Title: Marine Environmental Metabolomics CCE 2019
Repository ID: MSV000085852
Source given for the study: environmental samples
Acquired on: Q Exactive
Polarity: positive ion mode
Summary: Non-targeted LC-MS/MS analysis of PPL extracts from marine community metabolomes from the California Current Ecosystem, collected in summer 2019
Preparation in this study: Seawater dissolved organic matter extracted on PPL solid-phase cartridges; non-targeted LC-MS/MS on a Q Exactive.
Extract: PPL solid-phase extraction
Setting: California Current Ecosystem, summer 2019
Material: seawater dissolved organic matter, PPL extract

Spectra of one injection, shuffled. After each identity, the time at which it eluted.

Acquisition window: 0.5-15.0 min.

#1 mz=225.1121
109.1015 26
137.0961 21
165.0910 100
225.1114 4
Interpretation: C12H17O4+; most likely C12H16O4 as [M+H]+. No structure assigned. RT = 6.99 min.
Chance of each structure for C12H16O4 [M+H]+: COC(=O)C12CCC(C)(C(=O)C1=O)C2(C)C (0.25); CC(=O)OC1CC2C(=O)C(=O)C1(C)C2(C)C (0.25); methyl 5-methyl-2,6-dioxobicyclo[3.3.1]nonane-1-carboxylate, COC(=O)C12CCC(=O)C(C)(CCC1=O)C2 (0.12); C=C(C)C1(C(=O)OC)CCC(=O)C(C)C1=O (0.09); something else (0.29)
Assigned peaks: m/z 225.1114 C12H17O4+ precursor; m/z 165.0910 C10H13O2+ (C2H4O2 lost); m/z 137.0961 C9H13O+ (C3H4O3 lost); m/z 109.1015 C8H13+ (C4H4O4 lost)

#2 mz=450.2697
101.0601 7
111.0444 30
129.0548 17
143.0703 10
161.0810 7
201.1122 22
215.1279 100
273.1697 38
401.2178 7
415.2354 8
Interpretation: C21H40NO9+; most likely C21H36O9 as [M+NH4]+. No structure assigned. RT = 9.17 min.
Assigned peaks: m/z 401.2178 C20H33O8+ (CH7NO lost); m/z 273.1697 C14H25O5+ (C7H15NO4 lost); m/z 215.1279 C11H19O4+; m/z 201.1122 C10H17O4+; m/z 161.0810 C7H13O4+; m/z 143.0703 C7H11O3+; m/z 129.0548 C6H9O3+; m/z 111.0444 C6H7O2+; m/z 101.0601 C5H9O2+

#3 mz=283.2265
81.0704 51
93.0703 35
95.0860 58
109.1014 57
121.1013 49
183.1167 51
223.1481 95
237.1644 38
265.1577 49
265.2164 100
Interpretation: The ion is C17H31O3+. RT = 10.29 min.
Assigned peaks: m/z 265.2164 C17H29O2+ (H2O lost); m/z 121.1013 C9H13+ (C8H18O3 lost); m/z 109.1014 C8H13+ (C9H18O3 lost); m/z 95.0860 C7H11+ (C10H20O3 lost); m/z 93.0703 C7H9+ (C10H22O3 lost); m/z 81.0704 C6H9+

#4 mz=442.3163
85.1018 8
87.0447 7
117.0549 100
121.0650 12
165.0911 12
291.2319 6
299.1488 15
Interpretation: C24H44NO6+; most likely C24H40O6 as [M+NH4]+. No structure assigned. Class: Phenol ethers. RT = 10.95 min.
Chance of each structure for C24H40O6 [M+NH4]+: CCCCCCCCCc1ccc(OCCOCCOCCOCC(=O)OC)cc1 (0.43); CCCCCCC(C)(C)c1ccc(OCCOCCOCCOCC(=O)OC)cc1 (in silico) (0.04); something else (0.53)
Assigned peaks: m/z 291.2319 C19H31O2+ (C5H13NO4 lost); m/z 165.0911 C10H13O2+; m/z 121.0650 C8H9O+; m/z 117.0549 C5H9O3+; m/z 87.0447 C4H7O2+; m/z 85.1018 C6H13+

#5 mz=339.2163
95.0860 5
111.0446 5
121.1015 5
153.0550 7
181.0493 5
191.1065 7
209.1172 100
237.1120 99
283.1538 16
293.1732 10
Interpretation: C19H31O5+; most likely C19H30O5 as [M+H]+. No structure assigned. Class: Carboxylic acids and derivatives. RT = 10.31 min.
Assigned peaks: m/z 237.1120 C13H17O4+ (C6H14O lost); m/z 209.1172 C12H17O3+ (C7H14O2 lost); m/z 191.1065 C12H15O2+ (C7H16O3 lost); m/z 181.0493 C9H9O4+ (C10H22O lost); m/z 153.0550 C8H9O3+ (C11H22O2 lost); m/z 121.1015 C9H13+; m/z 111.0446 C6H7O2+; m/z 95.0860 C7H11+

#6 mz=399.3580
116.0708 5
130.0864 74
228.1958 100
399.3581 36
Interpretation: C23H47N2O3+; most likely C23H46N2O3 as [M+H]+. No structure assigned. Class: Carboxylic acids and derivatives. RT = 10.02 min.
Assigned peaks: m/z 399.3581 C23H47N2O3+ precursor; m/z 228.1958 C13H26NO2+ (C10H21NO lost); m/z 130.0864 C6H12NO2+; m/z 116.0708 C5H10NO2+

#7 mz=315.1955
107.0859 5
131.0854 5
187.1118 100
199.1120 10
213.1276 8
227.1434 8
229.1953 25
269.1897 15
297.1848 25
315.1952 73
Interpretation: C20H26O3, [M+H]+: 1,4a-dimethyl-9-oxo-7-propan-2-yl-3,4,10,10a-tetrahydro-2H-phenanthrene-1-carboxylic acid or an isomer (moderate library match). CC(C)c1ccc2c(c1)C(=O)CC1C(C)(C(=O)O)CCCC21C. (Prenol lipids). RT = 10.12 min.
Assigned peaks: m/z 315.1952 C20H27O3+ precursor; m/z 227.1434 C16H19O+ (C4H8O2 lost); m/z 213.1276 C15H17O+ (C5H10O2 lost); m/z 199.1120 C14H15O+ (C6H12O2 lost); m/z 187.1118 C13H15O+ (C7H12O2 lost); m/z 131.0854 C10H11+ (C10H16O3 lost)

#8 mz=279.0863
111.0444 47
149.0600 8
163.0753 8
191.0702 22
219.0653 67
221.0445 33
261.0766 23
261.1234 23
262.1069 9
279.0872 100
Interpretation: The ion is C14H15O6+. RT = 3.10 min.
Assigned peaks: m/z 279.0872 C14H15O6+ precursor; m/z 261.0766 C14H13O5+ (H2O lost); m/z 221.0445 C11H9O5+ (C3H6O lost); m/z 219.0653 C12H11O4+ (C2H4O2 lost); m/z 191.0702 C11H11O3+ (C3H4O3 lost); m/z 163.0753 C10H11O2+ (C4H4O4 lost); m/z 149.0600 C9H9O2+ (C5H6O4 lost); m/z 111.0444 C6H7O2+ (C8H8O4 lost)

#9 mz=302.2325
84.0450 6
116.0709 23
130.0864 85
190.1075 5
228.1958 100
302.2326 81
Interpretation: The ion is C16H32NO4+. RT = 6.79 min.
Assigned peaks: m/z 302.2326 C16H32NO4+ precursor; m/z 228.1958 C13H26NO2+ (C3H6O2 lost); m/z 190.1075 C8H16NO4+ (C8H16 lost); m/z 130.0864 C6H12NO2+ (C10H20O2 lost); m/z 116.0709 C5H10NO2+ (C11H22O2 lost); m/z 84.0450 C4H6NO+

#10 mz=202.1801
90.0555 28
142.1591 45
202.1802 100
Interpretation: C11H24NO2+; most likely C11H23NO2 as [M+H]+. No structure assigned. Class: Carboxylic acids and derivatives. RT = 5.33 min.
Assigned peaks: m/z 202.1802 C11H24NO2+ precursor; m/z 142.1591 C9H20N+ (C2H4O2 lost); m/z 90.0555 C3H8NO2+ (C8H16 lost)

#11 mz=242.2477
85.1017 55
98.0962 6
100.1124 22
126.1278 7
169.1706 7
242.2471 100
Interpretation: C15H32NO+; most likely C15H31NO as [M+H]+. No structure assigned. RT = 10.75 min.
Chance of each structure for C15H31NO [M+H]+: N-tetradecylformamide, CCCCCCCCCCCCCCNC=O (0.10); something else (0.90)
Assigned peaks: m/z 242.2471 C15H32NO+ precursor; m/z 126.1278 C8H16N+ (C7H16O lost); m/z 100.1124 C6H14N+ (C9H18O lost); m/z 98.0962 C6H12N+ (C9H20O lost); m/z 85.1017 C6H13+ (C9H19NO lost)

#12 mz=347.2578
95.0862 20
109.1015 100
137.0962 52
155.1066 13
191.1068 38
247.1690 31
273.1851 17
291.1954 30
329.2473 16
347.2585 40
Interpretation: The ion is C22H35O3+. RT = 10.54 min.
Assigned peaks: m/z 347.2585 C22H35O3+ precursor; m/z 291.1954 C18H27O3+ (C4H8 lost); m/z 273.1851 C18H25O2+ (C4H10O lost); m/z 191.1068 C12H15O2+ (C10H20O lost); m/z 155.1066 C9H15O2+ (C13H20O lost); m/z 137.0962 C9H13O+; m/z 109.1015 C8H13+; m/z 95.0862 C7H11+

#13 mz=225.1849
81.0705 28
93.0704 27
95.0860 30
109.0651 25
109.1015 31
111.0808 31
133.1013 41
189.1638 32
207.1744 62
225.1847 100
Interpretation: The ion is C14H25O2+. RT = 8.09 min.
Assigned peaks: m/z 225.1847 C14H25O2+ precursor; m/z 207.1744 C14H23O+ (H2O lost); m/z 189.1638 C14H21+ (2 H2O lost); m/z 111.0808 C7H11O+ (C7H14O lost); m/z 109.1015 C8H13+ (C6H12O2 lost); m/z 109.0651 C7H9O+ (C7H16O lost); m/z 95.0860 C7H11+ (C7H14O2 lost); m/z 93.0704 C7H9+ (C7H16O2 lost); m/z 81.0705 C6H9+ (C8H16O2 lost)

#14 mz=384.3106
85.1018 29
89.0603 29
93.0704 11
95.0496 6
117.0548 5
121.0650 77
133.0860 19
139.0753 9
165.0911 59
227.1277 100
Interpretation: C22H42NO4+; most likely C22H38O4 as [M+NH4]+. No structure assigned. RT = 10.85 min.
Chance of each structure for C22H38O4 [M+NH4]+: 2-[2-(2-decoxyethoxy)ethoxy]ethoxybenzene, CCCCCCCCCCOCCOCCOCCOc1ccccc1 (0.12); something else (0.88)
Assigned peaks: m/z 227.1277 C12H19O4+ (C10H23N lost); m/z 165.0911 C10H13O2+; m/z 139.0753 C8H11O2+; m/z 121.0650 C8H9O+; m/z 117.0548 C5H9O3+; m/z 95.0496 C6H7O+; m/z 93.0704 C7H9+; m/z 85.1018 C6H13+

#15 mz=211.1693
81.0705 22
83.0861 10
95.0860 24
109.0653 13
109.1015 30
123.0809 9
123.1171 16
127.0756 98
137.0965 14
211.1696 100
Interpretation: C13H23O2+; most likely C13H22O2 as [M+H]+. No structure assigned. RT = 10.14 min.
Assigned peaks: m/z 211.1696 C13H23O2+ precursor; m/z 137.0965 C9H13O+ (C4H10O lost); m/z 127.0756 C7H11O2+ (C6H12 lost); m/z 123.1171 C9H15+ (C4H8O2 lost); m/z 123.0809 C8H11O+ (C5H12O lost); m/z 109.1015 C8H13+ (C5H10O2 lost); m/z 109.0653 C7H9O+ (C6H14O lost); m/z 95.0860 C7H11+ (C6H12O2 lost); m/z 83.0861 C6H11+ (C7H12O2 lost); m/z 81.0705 C6H9+ (C7H14O2 lost)

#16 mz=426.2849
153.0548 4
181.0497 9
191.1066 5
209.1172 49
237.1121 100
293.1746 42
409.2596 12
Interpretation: C23H40NO6+; most likely C23H36O6 as [M+NH4]+. No structure assigned. RT = 10.50 min.
Assigned peaks: m/z 409.2596 C23H37O6+ (NH3 lost); m/z 237.1121 C13H17O4+ (C10H23NO2 lost); m/z 209.1172 C12H17O3+; m/z 191.1066 C12H15O2+; m/z 181.0497 C9H9O4+; m/z 153.0548 C8H9O3+

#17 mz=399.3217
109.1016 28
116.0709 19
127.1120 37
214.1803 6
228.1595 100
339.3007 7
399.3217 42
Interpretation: Tentative composition C22H43N2O4+. RT = 7.69 min.
Assigned peaks: m/z 399.3217 C22H43N2O4+ precursor; m/z 228.1595 C12H22NO3+ (C10H21NO lost); m/z 214.1803 C12H24NO2+ (C10H19NO2 lost); m/z 127.1120 C8H15O+; m/z 116.0709 C5H10NO2+; m/z 109.1016 C8H13+

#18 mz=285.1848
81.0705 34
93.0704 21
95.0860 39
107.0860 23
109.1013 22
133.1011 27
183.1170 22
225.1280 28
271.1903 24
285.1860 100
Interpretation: The ion is C19H25O2+. RT = 10.24 min.
Assigned peaks: m/z 285.1860 C19H25O2+ precursor; m/z 225.1280 C16H17O+ (C3H8O lost); m/z 183.1170 C14H15+ (C5H10O2 lost); m/z 133.1011 C10H13+ (C9H12O2 lost); m/z 109.1013 C8H13+ (C11H12O2 lost); m/z 107.0860 C8H11+ (C11H14O2 lost); m/z 95.0860 C7H11+ (C12H14O2 lost); m/z 93.0704 C7H9+ (C12H16O2 lost); m/z 81.0705 C6H9+

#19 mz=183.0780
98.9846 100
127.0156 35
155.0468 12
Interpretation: Triethyl phosphate, CCOP(=O)(OCC)OCC; C6H15O4P, [M+H]+. No standard was run. Class: Organic phosphoric acids and derivatives. RT = 5.35 min.
Chance of each structure for C6H15O4P [M+H]+: Triethyl phosphate, CCOP(=O)(OCC)OCC (0.98); something else (0.02)
Assigned peaks: m/z 155.0468 C4H12O4P+ (C2H4 lost); m/z 127.0156 C2H8O4P+ (C4H8 lost); m/z 98.9846 H4O4P+ (C6H12 lost)

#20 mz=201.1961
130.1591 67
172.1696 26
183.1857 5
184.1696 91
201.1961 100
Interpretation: C11H25N2O+; most likely C11H24N2O as [M+H]+. No structure assigned. Class: Carboxylic acids and derivatives. RT = 5.78 min.
Chance of each structure for C11H24N2O [M+H]+: 3-amino-N-octylpropanamide, CCCCCCCCNC(=O)CCN (0.46); something else (0.54)
Assigned peaks: m/z 201.1961 C11H25N2O+ precursor; m/z 184.1696 C11H22NO+ (NH3 lost); m/z 183.1857 C11H23N2+ (H2O lost); m/z 172.1696 C10H22NO+ (CH3N lost); m/z 130.1591 C8H20N+ (C3H5NO lost)

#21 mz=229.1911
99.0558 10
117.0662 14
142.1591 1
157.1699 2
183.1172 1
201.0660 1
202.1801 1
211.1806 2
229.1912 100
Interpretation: C12H25N2O2+; most likely C12H24N2O2 as [M+H]+. No structure assigned. RT = 5.60 min.
Assigned peaks: m/z 229.1912 C12H25N2O2+ precursor; m/z 211.1806 C12H23N2O+ (H2O lost); m/z 202.1801 C11H24NO2+ (HCN lost); m/z 157.1699 C9H21N2+ (C3H4O2 lost); m/z 142.1591 C9H20N+ (C3H5NO2 lost); m/z 117.0662 C4H9N2O2+ (C8H16 lost); m/z 99.0558 C4H7N2O+ (C8H18O lost)

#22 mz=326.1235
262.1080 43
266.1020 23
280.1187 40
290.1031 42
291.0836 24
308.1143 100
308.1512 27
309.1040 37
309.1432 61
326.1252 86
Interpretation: C15H20NO7+; most likely C15H19NO7 as [M+H]+. No structure assigned. RT = 2.56 min.
Assigned peaks: m/z 326.1252 C15H20NO7+ precursor; m/z 308.1143 C15H18NO6+ (H2O lost); m/z 290.1031 C15H16NO5+ (2 H2O lost); m/z 280.1187 C14H18NO5+ (CH2O2 lost); m/z 262.1080 C14H16NO4+ (CH2O2 + H2O lost)

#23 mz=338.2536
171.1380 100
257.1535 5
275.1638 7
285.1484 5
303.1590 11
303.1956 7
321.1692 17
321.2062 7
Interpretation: C16H36NO6+; most likely C16H32O6 as [M+NH4]+. No structure assigned. Class: Fatty Acyls. RT = 8.76 min.
Chance of each structure for C16H32O6 [M+NH4]+: 2-[2-[2-(2-hydroxyethoxy)ethoxy]ethoxy]ethyl octanoate, CCCCCCCC(=O)OCCOCCOCCOCCO (0.27); something else (0.73)
Assigned peaks: m/z 171.1380 C10H19O2+ (C6H17NO4 lost)

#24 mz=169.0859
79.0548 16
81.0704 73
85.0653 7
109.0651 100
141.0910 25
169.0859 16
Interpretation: The ion is C9H13O3+. RT = 5.71 min.
Assigned peaks: m/z 169.0859 C9H13O3+ precursor; m/z 141.0910 C8H13O2+ (CO lost); m/z 109.0651 C7H9O+ (C2H4O2 lost); m/z 85.0653 C5H9O+ (C4H4O2 lost); m/z 81.0704 C6H9+ (C3H4O3 lost); m/z 79.0548 C6H7+ (C3H6O3 lost)

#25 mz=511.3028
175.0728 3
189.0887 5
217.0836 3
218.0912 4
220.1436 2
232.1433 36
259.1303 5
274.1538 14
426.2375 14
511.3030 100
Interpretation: C29H44NaO6+; most likely C29H44O6 as [M+Na]+. No structure assigned. Another ion of the same compound would help confirm this. RT = 10.80 min.
Assigned peaks: m/z 511.3030 C29H44NaO6+ precursor; m/z 218.0912 C11H15NaO3+•; m/z 217.0836 C11H14NaO3+; m/z 189.0887 C10H14NaO2+; m/z 175.0728 C9H12NaO2+

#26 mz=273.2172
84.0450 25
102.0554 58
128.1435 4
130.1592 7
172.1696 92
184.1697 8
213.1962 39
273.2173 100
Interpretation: C14H29N2O3+; most likely C14H28N2O3 as [M+H]+. No structure assigned. Class: Carboxylic acids and derivatives. RT = 6.00 min.
Chance of each structure for C14H28N2O3 [M+H]+: CCCCCCCCNC(=O)CCNCCC(=O)O (in silico) (0.17); something else (0.83)
Assigned peaks: m/z 273.2173 C14H29N2O3+ precursor; m/z 213.1962 C12H25N2O+ (C2H4O2 lost); m/z 184.1697 C11H22NO+ (C3H7NO2 lost); m/z 172.1696 C10H22NO+ (C4H7NO2 lost); m/z 130.1592 C8H20N+ (C6H9NO3 lost); m/z 128.1435 C8H18N+ (C6H11NO3 lost); m/z 102.0554 C4H8NO2+ (C10H21NO lost); m/z 84.0450 C4H6NO+ (C10H23NO2 lost)

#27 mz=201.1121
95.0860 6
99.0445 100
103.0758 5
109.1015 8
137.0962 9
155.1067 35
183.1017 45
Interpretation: C10H17O4+; most likely C10H16O4 as [M+H]+. No structure assigned. RT = 7.66 min.
Assigned peaks: m/z 183.1017 C10H15O3+ (H2O lost); m/z 155.1067 C9H15O2+ (CH2O2 lost); m/z 137.0962 C9H13O+ (CH2O2 + H2O lost); m/z 109.1015 C8H13+ (C2H4O4 lost); m/z 103.0758 C5H11O2+ (C5H6O2 lost); m/z 99.0445 C5H7O2+ (C5H10O2 lost); m/z 95.0860 C7H11+ (C3H6O4 lost)

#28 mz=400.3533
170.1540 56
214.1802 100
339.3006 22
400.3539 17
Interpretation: C22H46N3O3+; most likely C22H45N3O3 as [M+H]+. No structure assigned. Class: Fatty Acyls. RT = 8.64 min.
Chance of each structure for C22H45N3O3 [M+H]+: CCCCCCCC(=O)NCCN(CCO)CCNC(=O)CCCCCCC (0.21); CCCCCCCC(=O)NCCNCCN(CCO)C(=O)CCCCCCC (in silico) (0.03); something else (0.76)
Assigned peaks: m/z 400.3539 C22H46N3O3+ precursor; m/z 214.1802 C12H24NO2+ (C10H22N2O lost); m/z 170.1540 C10H20NO+

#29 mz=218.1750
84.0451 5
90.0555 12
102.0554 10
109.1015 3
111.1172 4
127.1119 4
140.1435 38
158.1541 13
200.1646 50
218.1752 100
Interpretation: C11H24NO3+; most likely C11H23NO3 as [M+H]+. No structure assigned. Class: Carboxylic acids and derivatives. RT = 2.52 min.
Assigned peaks: m/z 218.1752 C11H24NO3+ precursor; m/z 200.1646 C11H22NO2+ (H2O lost); m/z 158.1541 C9H20NO+ (C2H4O2 lost); m/z 140.1435 C9H18N+ (C2H6O3 lost); m/z 127.1119 C8H15O+ (C3H9NO2 lost); m/z 111.1172 C8H15+ (C3H9NO3 lost); m/z 109.1015 C8H13+ (C3H11NO3 lost); m/z 102.0554 C4H8NO2+ (C7H16O lost); m/z 90.0555 C3H8NO2+ (C8H16O lost); m/z 84.0451 C4H6NO+ (C7H18O2 lost)

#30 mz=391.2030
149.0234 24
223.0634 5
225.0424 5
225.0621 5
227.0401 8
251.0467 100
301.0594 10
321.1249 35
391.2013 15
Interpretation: C22H32O4P+; most likely C22H31O4P as [M+H]+. No structure assigned. Class: Organic phosphoric acids and derivatives. RT = 10.46 min.
Assigned peaks: m/z 391.2013 C22H32O4P+ precursor; m/z 251.0467 C12H12O4P+ (C10H20 lost)

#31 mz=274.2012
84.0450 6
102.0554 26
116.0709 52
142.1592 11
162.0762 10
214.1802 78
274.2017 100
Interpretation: C14H28NO4+; most likely C14H27NO4 as [M+H]+. No structure assigned. Class: Carboxylic acids and derivatives. RT = 5.29 min.
Chance of each structure for C14H27NO4 [M+H]+: 3-[2-carboxyethyl(octyl)amino]propanoic acid, CCCCCCCCN(CCC(=O)O)CCC(=O)O (0.36); 3-[2-carboxyethyl(2-ethylhexyl)amino]propanoic acid, CCCCC(CC)CN(CCC(=O)O)CCC(=O)O (0.18); something else (0.46)
Assigned peaks: m/z 274.2017 C14H28NO4+ precursor; m/z 214.1802 C12H24NO2+ (C2H4O2 lost); m/z 162.0762 C6H12NO4+ (C8H16 lost); m/z 142.1592 C9H20N+ (C5H8O4 lost); m/z 116.0709 C5H10NO2+ (C9H18O2 lost); m/z 102.0554 C4H8NO2+ (C10H20O2 lost); m/z 84.0450 C4H6NO+ (C10H22O3 lost)

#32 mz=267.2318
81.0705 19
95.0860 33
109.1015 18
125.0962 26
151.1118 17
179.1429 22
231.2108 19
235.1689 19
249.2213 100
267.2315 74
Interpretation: The ion is C17H31O2+. RT = 9.87 min.
Assigned peaks: m/z 267.2315 C17H31O2+ precursor; m/z 249.2213 C17H29O+ (H2O lost); m/z 231.2108 C17H27+ (2 H2O lost); m/z 179.1429 C12H19O+ (C5H12O lost); m/z 151.1118 C10H15O+ (C7H16O lost); m/z 125.0962 C8H13O+ (C9H18O lost); m/z 109.1015 C8H13+ (C9H18O2 lost); m/z 95.0860 C7H11+ (C10H20O2 lost); m/z 81.0705 C6H9+ (C11H22O2 lost)

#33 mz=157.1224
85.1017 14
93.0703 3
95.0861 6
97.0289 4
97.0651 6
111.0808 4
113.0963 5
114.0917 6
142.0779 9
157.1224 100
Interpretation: The ion is C9H17O2+. RT = 8.05 min.
Chance of each structure: ethenyl heptanoate, C=COC(=O)CCCCCC as [M+H]+ (0.05); 2-hydroxyethyl heptanoate, CCCCCCC(=O)OCCO as [M+H-H2O]+ (0.05); something else (0.90)
Assigned peaks: m/z 157.1224 C9H17O2+ precursor; m/z 113.0963 C7H13O+ (C2H4O lost); m/z 111.0808 C7H11O+ (C2H6O lost); m/z 97.0651 C6H9O+ (C3H8O lost); m/z 95.0861 C7H11+ (C2H6O2 lost); m/z 93.0703 C7H9+ (C2H8O2 lost); m/z 85.1017 C6H13+ (C3H4O2 lost)

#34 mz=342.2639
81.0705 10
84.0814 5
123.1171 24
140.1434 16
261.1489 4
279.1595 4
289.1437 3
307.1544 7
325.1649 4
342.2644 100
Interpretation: The ion is C19H36NO4+. Class: Fatty Acyls. RT = 6.32 min.
Assigned peaks: m/z 342.2644 C19H36NO4+ precursor; m/z 140.1434 C9H18N+; m/z 123.1171 C9H15+; m/z 84.0814 C5H10N+; m/z 81.0705 C6H9+
